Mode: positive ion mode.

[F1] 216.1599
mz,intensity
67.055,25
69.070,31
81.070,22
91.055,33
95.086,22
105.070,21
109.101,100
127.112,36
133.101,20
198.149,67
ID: Tentative composition C11H22NO3+. Estimated probability 0.83. Retention 2.5 min.
Assigned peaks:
  67.055 = C5H7+ loss of C6H15NO3
  69.070 = C5H9+ loss of C6H13NO3
  81.070 = C6H9+ loss of C5H13NO3
  91.055 = C7H7+ loss of C4H15NO3
  95.086 = C7H11+ loss of C4H11NO3
  105.070 = C8H9+ loss of C3H13NO3
  109.101 = C8H13+ loss of C3H9NO3
  127.112 = C8H15O+ loss of C3H7NO2
  133.101 = C10H13+ loss of CH9NO3
  198.149 = C11H20NO2+ loss of H2O

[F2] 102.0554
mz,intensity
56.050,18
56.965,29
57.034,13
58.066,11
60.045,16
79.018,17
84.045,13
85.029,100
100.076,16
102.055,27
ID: The ion is C4H8NO2+. Possibly formed in the source. Estimated probability 0.92. Retention 2.5 min.
Assigned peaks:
  56.050 = C3H6N+ loss of CH2O2
  57.034 = C3H5O+ loss of CH3NO
  58.066 = C3H8N+ loss of CO2
  60.045 = C2H6NO+ loss of C2H2O
  84.045 = C4H6NO+ loss of H2O
  85.029 = C4H5O2+ loss of NH3
  102.055 = C4H8NO2+ (precursor)

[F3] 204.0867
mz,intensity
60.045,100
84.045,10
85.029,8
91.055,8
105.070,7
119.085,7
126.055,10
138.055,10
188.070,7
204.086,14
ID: The ion is C8H14NO5+. Estimated probability 0.99. Retention 2.5 min.
Assigned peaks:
  60.045 = C2H6NO+ loss of C6H8O4
  84.045 = C4H6NO+ loss of C4H8O4
  85.029 = C4H5O2+ loss of C4H9NO3
  91.055 = C7H7+ loss of CH7NO5
  126.055 = C6H8NO2+ loss of C2H6O3
  138.055 = C7H8NO2+ loss of CH6O3
  204.086 = C8H14NO5+ (precursor)
Possible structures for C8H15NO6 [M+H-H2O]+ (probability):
  0.07 N-Acetyl-glucopyranosylamine, CC(=O)NC1OC(CO)C(O)C(O)C1O
  0.03 N-acetylglucosamine, CC(=O)NC1C(O)OC(CO)C(O)C1O
  0.90 other

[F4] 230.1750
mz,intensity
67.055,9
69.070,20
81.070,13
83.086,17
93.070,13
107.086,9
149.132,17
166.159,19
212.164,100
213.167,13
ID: C12H24NO3+; most likely C12H23NO3 as [M+H]+. No structure assigned. Class: Fatty Acyls. Estimated probability 0.94. Retention 2.5 min.
Assigned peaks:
  67.055 = C5H7+ loss of C7H17NO3
  69.070 = C5H9+ loss of C7H15NO3
  81.070 = C6H9+ loss of C6H15NO3
  83.086 = C6H11+ loss of C6H13NO3
  93.070 = C7H9+ loss of C5H15NO3
  107.086 = C8H11+ loss of C4H13NO3
  149.132 = C11H17+ loss of CH7NO3
  166.159 = C11H20N+ loss of CH2O2 + H2O
  212.164 = C12H22NO2+ loss of H2O
Possible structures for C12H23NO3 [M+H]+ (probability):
  0.21 12-amino-12-oxododecanoic acid, NC(=O)CCCCCCCCCCC(=O)O (in silico)
  0.79 other

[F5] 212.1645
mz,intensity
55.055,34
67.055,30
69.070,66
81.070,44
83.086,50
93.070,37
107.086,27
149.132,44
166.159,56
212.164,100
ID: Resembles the [M+H-H2O]+ spectrum of Dodecanedioic acid (O=C(O)CCCCCCCCCCC(=O)O, m/z 213.1485); the precursor differs by +HN -O. That gives C12H22NO2+. Treat the relationship as a lead only. May be an in-source fragment of F4. Retention 2.5 min.
Assigned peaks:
  55.055 = C4H7+ loss of C8H15NO2
  67.055 = C5H7+ loss of C7H15NO2
  69.070 = C5H9+ loss of C7H13NO2
  81.070 = C6H9+ loss of C6H13NO2
  83.086 = C6H11+ loss of C6H11NO2
  93.070 = C7H9+ loss of C5H13NO2
  107.086 = C8H11+ loss of C4H11NO2
  149.132 = C11H17+ loss of CH5NO2
  166.159 = C11H20N+ loss of CH2O2
  212.164 = C12H22NO2+ (precursor)

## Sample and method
Source: Mus musculus
MS platform: Q Exactive Plus
Time: 17 days after infection
Method: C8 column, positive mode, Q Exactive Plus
Health: acute Chagas disease
Treatment: infected, carnitine
Strain: C3H/HeJ
Material: liver
Title: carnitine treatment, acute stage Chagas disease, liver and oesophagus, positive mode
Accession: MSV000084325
